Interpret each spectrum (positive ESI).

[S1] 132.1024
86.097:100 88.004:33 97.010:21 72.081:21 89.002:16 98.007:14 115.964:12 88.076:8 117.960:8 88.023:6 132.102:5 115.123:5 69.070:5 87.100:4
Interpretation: C6H14NO2+; most likely C6H13NO2 as [M+H]+. No structure assigned. Class: Carboxylic acids and derivatives. Estimated probability 0.96. Retention time: 5.4 min.
Ranked candidates for C6H13NO2 [M+H]+: Leucine, CC(C)CC(N)C(=O)O: 0.13; Isoleucine, CCC(C)C(N)C(=O)O: 0.06; Norleucine, CCCCC(N)C(=O)O: 0.04; something else: 0.77
Fragment ions: 69.070 C5H9+; 72.081 C4H10N+; 86.097 C5H12N+; 88.076 C4H10NO+; 132.102 precursor

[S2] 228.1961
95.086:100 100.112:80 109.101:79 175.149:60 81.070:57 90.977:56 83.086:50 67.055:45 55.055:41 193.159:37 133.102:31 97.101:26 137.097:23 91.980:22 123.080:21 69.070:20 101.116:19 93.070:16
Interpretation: The ion is C13H26NO2+. Estimated probability 1.00. Retention time: 4.0 min.
Fragment ions: 55.055 C4H7+; 67.055 C5H7+; 69.070 C5H9+; 81.070 C6H9+; 83.086 C6H11+; 93.070 C7H9+; 95.086 C7H11+; 97.101 C7H13+; 100.112 C6H14N+; 109.101 C8H13+; 123.080 C8H11O+; 133.102 C10H13+; 175.149 C13H19+; 193.159 C13H21O+

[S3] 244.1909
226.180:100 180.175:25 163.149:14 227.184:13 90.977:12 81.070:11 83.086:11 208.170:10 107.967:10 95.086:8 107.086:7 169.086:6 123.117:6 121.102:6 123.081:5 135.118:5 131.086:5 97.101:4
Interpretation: C13H26NO3+; most likely C13H25NO3 as [M+H]+. No structure assigned. Class: Fatty Acyls. Estimated probability 0.94. Retention time: 4.0 min.
Ranked candidates for C13H25NO3 [M+H]+: 13-amino-13-oxotridecanoic acid, NC(=O)CCCCCCCCCCCC(=O)O (in silico): 0.21; something else: 0.79
Fragment ions: 81.070 C6H9+; 83.086 C6H11+; 95.086 C7H11+; 97.101 C7H13+; 107.086 C8H11+; 121.102 C9H13+; 123.081 C8H11O+; 123.117 C9H15+; 131.086 C10H11+; 135.118 C10H15+; 163.149 C12H19+; 180.175 C12H22N+; 208.170 C13H22NO+; 226.180 C13H24NO2+

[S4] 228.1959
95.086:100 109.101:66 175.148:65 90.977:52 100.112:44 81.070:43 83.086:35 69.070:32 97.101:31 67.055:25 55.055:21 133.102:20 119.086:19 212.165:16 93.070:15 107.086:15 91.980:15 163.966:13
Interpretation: The ion is C13H26NO2+. Estimated probability 1.00. Retention time: 5.0 min.
Fragment ions: 55.055 C4H7+; 67.055 C5H7+; 69.070 C5H9+; 81.070 C6H9+; 83.086 C6H11+; 93.070 C7H9+; 95.086 C7H11+; 97.101 C7H13+; 100.112 C6H14N+; 107.086 C8H11+; 109.101 C8H13+; 119.086 C9H11+; 133.102 C10H13+; 175.148 C13H19+; 212.165 C12H22NO2+

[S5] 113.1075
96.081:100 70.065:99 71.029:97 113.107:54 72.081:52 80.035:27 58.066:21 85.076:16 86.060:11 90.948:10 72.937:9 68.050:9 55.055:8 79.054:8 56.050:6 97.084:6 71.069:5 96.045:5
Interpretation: The ion is C6H13N2+. Estimated probability 1.00. Retention time: 4.6 min.
Fragment ions: 55.055 C4H7+; 56.050 C3H6N+; 58.066 C3H8N+; 68.050 C4H6N+; 70.065 C4H8N+; 72.081 C4H10N+; 85.076 C4H9N2+; 96.081 C6H10N+; 113.107 precursor

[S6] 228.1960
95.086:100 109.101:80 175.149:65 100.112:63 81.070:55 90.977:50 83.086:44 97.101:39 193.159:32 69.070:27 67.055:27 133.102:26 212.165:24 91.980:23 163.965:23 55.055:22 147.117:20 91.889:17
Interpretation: The ion is C13H26NO2+. Estimated probability 1.00. Retention time: 5.5 min.
Fragment ions: 55.055 C4H7+; 67.055 C5H7+; 69.070 C5H9+; 81.070 C6H9+; 83.086 C6H11+; 95.086 C7H11+; 97.101 C7H13+; 100.112 C6H14N+; 109.101 C8H13+; 133.102 C10H13+; 147.117 C11H15+; 175.149 C13H19+; 193.159 C13H21O+; 212.165 C12H22NO2+

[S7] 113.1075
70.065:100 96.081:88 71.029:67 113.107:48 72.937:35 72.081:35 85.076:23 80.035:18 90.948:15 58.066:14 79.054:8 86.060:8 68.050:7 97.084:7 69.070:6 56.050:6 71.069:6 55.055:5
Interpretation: The ion is C6H13N2+. Estimated probability 1.00. Retention time: 3.5 min.
Fragment ions: 55.055 C4H7+; 56.050 C3H6N+; 58.066 C3H8N+; 68.050 C4H6N+; 69.070 C5H9+; 70.065 C4H8N+; 72.081 C4H10N+; 85.076 C4H9N2+; 96.081 C6H10N+; 113.107 precursor

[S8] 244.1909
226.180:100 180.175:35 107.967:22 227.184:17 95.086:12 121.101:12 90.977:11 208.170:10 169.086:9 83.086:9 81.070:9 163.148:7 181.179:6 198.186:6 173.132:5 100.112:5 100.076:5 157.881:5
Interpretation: C13H26NO3+; most likely C13H25NO3 as [M+H]+. No structure assigned. Class: Fatty Acyls. Estimated probability 0.93. Retention time: 4.7 min.
Ranked candidates for C13H25NO3 [M+H]+: 13-amino-13-oxotridecanoic acid, NC(=O)CCCCCCCCCCCC(=O)O (in silico): 0.13; N-Undecanoylglycine, CCCCCCCCCCC(=O)NCC(=O)O: 0.05; something else: 0.82
Fragment ions: 81.070 C6H9+; 83.086 C6H11+; 95.086 C7H11+; 100.076 C5H10NO+; 100.112 C6H14N+; 121.101 C9H13+; 163.148 C12H19+; 173.132 C13H17+; 180.175 C12H22N+; 198.186 C12H24NO+; 208.170 C13H22NO+; 226.180 C13H24NO2+

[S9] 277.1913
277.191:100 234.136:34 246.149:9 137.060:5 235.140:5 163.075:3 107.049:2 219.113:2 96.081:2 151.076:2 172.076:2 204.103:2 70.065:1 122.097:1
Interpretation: C16H25N2O2+; most likely C16H24N2O2 as [M+H]+. No structure assigned. Class: Phenols. Estimated probability 0.91. Retention time: 2.9 min.
Ranked candidates for C16H24N2O2 [M+H]+: CNCCCC(C#N)(c1ccc(O)c(OC)c1)C(C)C: 0.49; CCCC(C#N)(CCCNC)c1ccc(O)c(OC)c1: 0.11; something else: 0.40
Fragment ions: 70.065 C4H8N+; 96.081 C6H10N+; 107.049 C7H7O+; 122.097 C8H12N+; 137.060 C8H9O2+; 151.076 C9H11O2+; 163.075 C10H11O2+; 204.103 C12H14NO2+; 219.113 C12H15N2O2+; 234.136 C13H18N2O2+•; 246.149 C15H20NO2+; 277.191 precursor

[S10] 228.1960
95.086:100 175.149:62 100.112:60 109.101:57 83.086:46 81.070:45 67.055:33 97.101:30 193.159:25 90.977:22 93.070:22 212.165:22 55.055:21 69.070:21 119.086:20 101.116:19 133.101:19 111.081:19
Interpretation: The ion is C13H26NO2+. Estimated probability 1.00. Retention time: 4.6 min.
Fragment ions: 55.055 C4H7+; 67.055 C5H7+; 69.070 C5H9+; 81.070 C6H9+; 83.086 C6H11+; 93.070 C7H9+; 95.086 C7H11+; 97.101 C7H13+; 100.112 C6H14N+; 109.101 C8H13+; 111.081 C7H11O+; 119.086 C9H11+; 133.101 C10H13+; 175.149 C13H19+; 193.159 C13H21O+; 212.165 C12H22NO2+

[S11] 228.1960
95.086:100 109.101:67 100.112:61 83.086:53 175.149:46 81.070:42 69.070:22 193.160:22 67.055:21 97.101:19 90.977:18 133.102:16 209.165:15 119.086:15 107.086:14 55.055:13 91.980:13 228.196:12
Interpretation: The ion is C13H26NO2+. Estimated probability 1.00. Retention time: 4.5 min.
Fragment ions: 55.055 C4H7+; 67.055 C5H7+; 69.070 C5H9+; 81.070 C6H9+; 83.086 C6H11+; 95.086 C7H11+; 97.101 C7H13+; 100.112 C6H14N+; 107.086 C8H11+; 109.101 C8H13+; 119.086 C9H11+; 133.102 C10H13+; 175.149 C13H19+; 193.160 C13H21O+; 228.196 precursor

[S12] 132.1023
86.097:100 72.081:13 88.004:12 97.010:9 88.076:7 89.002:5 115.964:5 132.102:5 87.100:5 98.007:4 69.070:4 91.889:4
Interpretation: C6H14NO2+; most likely C6H13NO2 as [M+H]+. No structure assigned. Class: Carboxylic acids and derivatives. Estimated probability 0.96. Retention time: 4.9 min.
Ranked candidates for C6H13NO2 [M+H]+: Leucine, CC(C)CC(N)C(=O)O: 0.13; Isoleucine, CCC(C)C(N)C(=O)O: 0.06; Norleucine, CCCCC(N)C(=O)O: 0.04; something else: 0.77
Fragment ions: 69.070 C5H9+; 72.081 C4H10N+; 86.097 C5H12N+; 88.076 C4H10NO+; 132.102 precursor

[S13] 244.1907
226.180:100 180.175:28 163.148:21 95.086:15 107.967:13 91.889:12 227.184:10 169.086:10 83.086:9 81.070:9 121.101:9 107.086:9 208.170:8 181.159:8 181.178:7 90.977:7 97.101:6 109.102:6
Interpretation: C13H26NO3+; most likely C13H25NO3 as [M+H]+. No structure assigned. Class: Fatty Acyls. Estimated probability 0.94. Retention time: 5.1 min.
Ranked candidates for C13H25NO3 [M+H]+: 13-amino-13-oxotridecanoic acid, NC(=O)CCCCCCCCCCCC(=O)O (in silico): 0.21; something else: 0.79
Fragment ions: 81.070 C6H9+; 83.086 C6H11+; 95.086 C7H11+; 97.101 C7H13+; 107.086 C8H11+; 109.102 C8H13+; 121.101 C9H13+; 163.148 C12H19+; 180.175 C12H22N+; 181.159 C12H21O+; 208.170 C13H22NO+; 226.180 C13H24NO2+

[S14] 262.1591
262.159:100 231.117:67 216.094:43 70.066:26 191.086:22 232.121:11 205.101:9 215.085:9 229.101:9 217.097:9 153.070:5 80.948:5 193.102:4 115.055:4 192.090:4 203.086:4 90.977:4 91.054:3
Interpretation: The ion is C19H20N+. Class: Dibenzocycloheptenes. Estimated probability 1.00. Retention time: 3.2 min.
Fragment ions: 70.066 C4H8N+; 91.054 C7H7+; 115.055 C9H7+; 153.070 C12H9+; 191.086 C15H11+; 193.102 C15H13+; 203.086 C16H11+; 205.101 C16H13+; 216.094 C17H12+•; 231.117 C18H15+; 262.159 precursor

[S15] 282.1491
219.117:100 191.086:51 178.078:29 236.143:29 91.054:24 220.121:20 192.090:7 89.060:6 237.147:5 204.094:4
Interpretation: The ion is C18H20NO2+. Estimated probability 0.99. Retention time: 2.8 min.
Fragment ions: 91.054 C7H7+; 178.078 C14H10+•; 191.086 C15H11+; 219.117 C17H15+; 236.143 C17H18N+

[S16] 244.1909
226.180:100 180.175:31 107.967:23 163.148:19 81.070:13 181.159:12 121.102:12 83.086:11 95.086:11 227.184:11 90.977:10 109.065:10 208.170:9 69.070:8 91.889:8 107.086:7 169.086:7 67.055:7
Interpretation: C13H26NO3+; most likely C13H25NO3 as [M+H]+. No structure assigned. Class: Fatty Acyls. Estimated probability 0.96. Retention time: 4.5 min.
Ranked candidates for C13H25NO3 [M+H]+: 13-amino-13-oxotridecanoic acid, NC(=O)CCCCCCCCCCCC(=O)O (in silico): 0.13; N-Undecanoylglycine, CCCCCCCCCCC(=O)NCC(=O)O: 0.05; something else: 0.82
Fragment ions: 67.055 C5H7+; 69.070 C5H9+; 81.070 C6H9+; 83.086 C6H11+; 95.086 C7H11+; 107.086 C8H11+; 109.065 C7H9O+; 121.102 C9H13+; 163.148 C12H19+; 180.175 C12H22N+; 181.159 C12H21O+; 208.170 C13H22NO+; 226.180 C13H24NO2+

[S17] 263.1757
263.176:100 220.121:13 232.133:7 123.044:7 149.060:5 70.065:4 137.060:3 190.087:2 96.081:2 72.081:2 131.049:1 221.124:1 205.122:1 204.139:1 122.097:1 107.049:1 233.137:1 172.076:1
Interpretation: C15H23N2O2+; most likely C15H22N2O2 as [M+H]+. No structure assigned. Estimated probability 0.92. Retention time: 2.7 min.
Ranked candidates for C15H22N2O2 [M+H]+: CNCCCC(C#N)(c1ccc(O)c(O)c1)C(C)C (in silico): 0.20; something else: 0.80
Fragment ions: 70.065 C4H8N+; 72.081 C4H10N+; 96.081 C6H10N+; 107.049 C7H7O+; 122.097 C8H12N+; 123.044 C7H7O2+; 131.049 C9H7O+; 137.060 C8H9O2+; 149.060 C9H9O2+; 190.087 C11H12NO2+; 204.139 C13H18NO+; 205.122 C13H17O2+; 220.121 C12H16N2O2+•; 232.133 C14H18NO2+; 263.176 precursor

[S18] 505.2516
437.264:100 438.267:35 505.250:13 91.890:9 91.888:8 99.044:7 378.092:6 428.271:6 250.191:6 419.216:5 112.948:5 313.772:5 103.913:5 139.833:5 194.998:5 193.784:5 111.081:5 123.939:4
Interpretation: No confident match or formula. Retention time: 4.9 min.

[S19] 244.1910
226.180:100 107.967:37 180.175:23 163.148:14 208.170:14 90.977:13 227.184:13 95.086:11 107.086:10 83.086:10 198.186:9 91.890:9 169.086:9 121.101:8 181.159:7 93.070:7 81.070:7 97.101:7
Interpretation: C13H26NO3+; most likely C13H25NO3 as [M+H]+. No structure assigned. Class: Fatty Acyls. Estimated probability 0.95. Retention time: 5.3 min.
Ranked candidates for C13H25NO3 [M+H]+: 13-amino-13-oxotridecanoic acid, NC(=O)CCCCCCCCCCCC(=O)O (in silico): 0.13; N-Undecanoylglycine, CCCCCCCCCCC(=O)NCC(=O)O: 0.05; something else: 0.82
Fragment ions: 81.070 C6H9+; 83.086 C6H11+; 93.070 C7H9+; 95.086 C7H11+; 97.101 C7H13+; 107.086 C8H11+; 121.101 C9H13+; 163.148 C12H19+; 180.175 C12H22N+; 181.159 C12H21O+; 198.186 C12H24NO+; 208.170 C13H22NO+; 226.180 C13H24NO2+

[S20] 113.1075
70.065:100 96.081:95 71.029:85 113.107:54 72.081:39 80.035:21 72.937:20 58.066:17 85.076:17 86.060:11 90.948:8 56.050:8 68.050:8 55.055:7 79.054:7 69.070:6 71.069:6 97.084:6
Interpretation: The ion is C6H13N2+. Estimated probability 1.00. Retention time: 3.9 min.
Fragment ions: 55.055 C4H7+; 56.050 C3H6N+; 58.066 C3H8N+; 68.050 C4H6N+; 69.070 C5H9+; 70.065 C4H8N+; 72.081 C4H10N+; 85.076 C4H9N2+; 96.081 C6H10N+; 113.107 precursor

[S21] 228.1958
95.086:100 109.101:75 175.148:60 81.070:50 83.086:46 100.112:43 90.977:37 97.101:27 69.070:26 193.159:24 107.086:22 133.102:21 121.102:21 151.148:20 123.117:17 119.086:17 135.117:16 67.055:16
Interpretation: The ion is C13H26NO2+. Class: Fatty Acyls. Estimated probability 1.00. Retention time: 4.8 min.
Fragment ions: 67.055 C5H7+; 69.070 C5H9+; 81.070 C6H9+; 83.086 C6H11+; 95.086 C7H11+; 97.101 C7H13+; 100.112 C6H14N+; 107.086 C8H11+; 109.101 C8H13+; 119.086 C9H11+; 121.102 C9H13+; 123.117 C9H15+; 133.102 C10H13+; 135.117 C10H15+; 151.148 C11H19+; 175.148 C13H19+; 193.159 C13H21O+

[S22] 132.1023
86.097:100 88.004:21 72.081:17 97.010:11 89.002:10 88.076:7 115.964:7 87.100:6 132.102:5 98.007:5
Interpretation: C6H14NO2+; most likely C6H13NO2 as [M+H]+. No structure assigned. Class: Carboxylic acids and derivatives. Estimated probability 0.96. Retention time: 5.3 min.
Ranked candidates for C6H13NO2 [M+H]+: Leucine, CC(C)CC(N)C(=O)O: 0.13; Isoleucine, CCC(C)C(N)C(=O)O: 0.06; Norleucine, CCCCC(N)C(=O)O: 0.04; something else: 0.77
Fragment ions: 72.081 C4H10N+; 86.097 C5H12N+; 88.076 C4H10NO+; 132.102 precursor

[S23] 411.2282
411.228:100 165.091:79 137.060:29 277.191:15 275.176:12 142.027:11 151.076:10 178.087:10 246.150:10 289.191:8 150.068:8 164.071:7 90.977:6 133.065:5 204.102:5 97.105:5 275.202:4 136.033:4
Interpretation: C24H31N2O4+; most likely C24H30N2O4 as [M+H]+. No structure assigned. Estimated probability 0.76. Retention time: 3.3 min.
Fragment ions: 133.065 C9H9O+; 137.060 C8H9O2+; 142.027 C6H6O4+•; 151.076 C9H11O2+; 164.071 C9H10NO2+; 165.091 C10H13O2+; 178.087 C10H12NO2+; 204.102 C12H14NO2+; 246.150 C15H20NO2+; 275.176 C16H23N2O2+; 275.202 C18H27O2+; 277.191 C16H25N2O2+; 289.191 C17H25N2O2+; 411.228 precursor

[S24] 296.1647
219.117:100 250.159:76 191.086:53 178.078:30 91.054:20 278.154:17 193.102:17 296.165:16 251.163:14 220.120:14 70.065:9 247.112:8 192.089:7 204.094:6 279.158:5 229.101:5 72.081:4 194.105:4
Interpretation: C19H22NO2+; most likely C19H21NO2 as [M+H]+. No structure assigned. Estimated probability 0.99. Retention time: 2.9 min.
Ranked candidates for C19H21NO2 [M+H]+: CNCCCC1(C(=O)O)c2ccccc2Cc2ccccc21 (in silico): 0.08; CNCCCC12OC(c3ccccc31)C(O)c1ccccc12: 0.06; something else: 0.86
Fragment ions: 70.065 C4H8N+; 72.081 C4H10N+; 91.054 C7H7+; 178.078 C14H10+•; 191.086 C15H11+; 193.102 C15H13+; 219.117 C17H15+; 229.101 C18H13+; 247.112 C18H15O+; 250.159 C18H20N+; 278.154 C19H20NO+; 296.165 precursor

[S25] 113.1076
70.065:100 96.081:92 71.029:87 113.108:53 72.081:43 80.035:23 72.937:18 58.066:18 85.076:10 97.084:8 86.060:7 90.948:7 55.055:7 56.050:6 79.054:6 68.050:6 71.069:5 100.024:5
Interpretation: The ion is C6H13N2+. Estimated probability 1.00. Retention time: 4.3 min.
Fragment ions: 55.055 C4H7+; 56.050 C3H6N+; 58.066 C3H8N+; 68.050 C4H6N+; 70.065 C4H8N+; 72.081 C4H10N+; 85.076 C4H9N2+; 96.081 C6H10N+; 113.108 precursor

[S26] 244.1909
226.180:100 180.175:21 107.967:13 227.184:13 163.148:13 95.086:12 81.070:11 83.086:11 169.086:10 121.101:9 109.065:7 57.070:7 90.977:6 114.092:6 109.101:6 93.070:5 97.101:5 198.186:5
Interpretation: C13H26NO3+; most likely C13H25NO3 as [M+H]+. No structure assigned. Estimated probability 0.95. Retention time: 4.2 min.
Ranked candidates for C13H25NO3 [M+H]+: 13-amino-13-oxotridecanoic acid, NC(=O)CCCCCCCCCCCC(=O)O (in silico): 0.13; N-Undecanoylglycine, CCCCCCCCCCC(=O)NCC(=O)O: 0.05; something else: 0.82
Fragment ions: 57.070 C4H9+; 81.070 C6H9+; 83.086 C6H11+; 93.070 C7H9+; 95.086 C7H11+; 97.101 C7H13+; 109.065 C7H9O+; 109.101 C8H13+; 114.092 C6H12NO+; 121.101 C9H13+; 163.148 C12H19+; 180.175 C12H22N+; 198.186 C12H24NO+; 226.180 C13H24NO2+

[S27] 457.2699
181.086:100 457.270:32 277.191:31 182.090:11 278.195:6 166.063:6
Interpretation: C26H37N2O5+; most likely C26H36N2O5 as [M+H]+. No structure assigned. Class: Benzene and substituted derivatives. Estimated probability 0.84. Retention time: 3.4 min.
Fragment ions: 181.086 C10H13O3+; 277.191 C16H25N2O2+; 457.270 precursor

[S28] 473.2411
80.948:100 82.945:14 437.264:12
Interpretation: No confident match or formula. Retention time: 4.9 min.

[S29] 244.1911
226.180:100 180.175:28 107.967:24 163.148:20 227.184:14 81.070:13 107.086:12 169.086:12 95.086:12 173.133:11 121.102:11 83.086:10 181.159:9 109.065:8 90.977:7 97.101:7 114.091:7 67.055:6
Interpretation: C13H26NO3+; most likely C13H25NO3 as [M+H]+. No structure assigned. Class: Fatty Acyls. Estimated probability 0.95. Retention time: 4.3 min.
Ranked candidates for C13H25NO3 [M+H]+: 13-amino-13-oxotridecanoic acid, NC(=O)CCCCCCCCCCCC(=O)O (in silico): 0.13; N-Undecanoylglycine, CCCCCCCCCCC(=O)NCC(=O)O: 0.05; something else: 0.82
Fragment ions: 67.055 C5H7+; 81.070 C6H9+; 83.086 C6H11+; 95.086 C7H11+; 97.101 C7H13+; 107.086 C8H11+; 109.065 C7H9O+; 114.091 C6H12NO+; 121.102 C9H13+; 163.148 C12H19+; 173.133 C13H17+; 180.175 C12H22N+; 181.159 C12H21O+; 226.180 C13H24NO2+

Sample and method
Sample origin: Homo sapiens
Instrument: Q Exactive
Study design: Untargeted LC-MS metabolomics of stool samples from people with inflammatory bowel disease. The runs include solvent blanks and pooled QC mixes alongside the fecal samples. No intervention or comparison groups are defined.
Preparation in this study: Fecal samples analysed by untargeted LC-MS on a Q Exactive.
Clinical group: inflammatory bowel disease
Material: feces
Title: IBD Stool Samples Metabolomics
Tags: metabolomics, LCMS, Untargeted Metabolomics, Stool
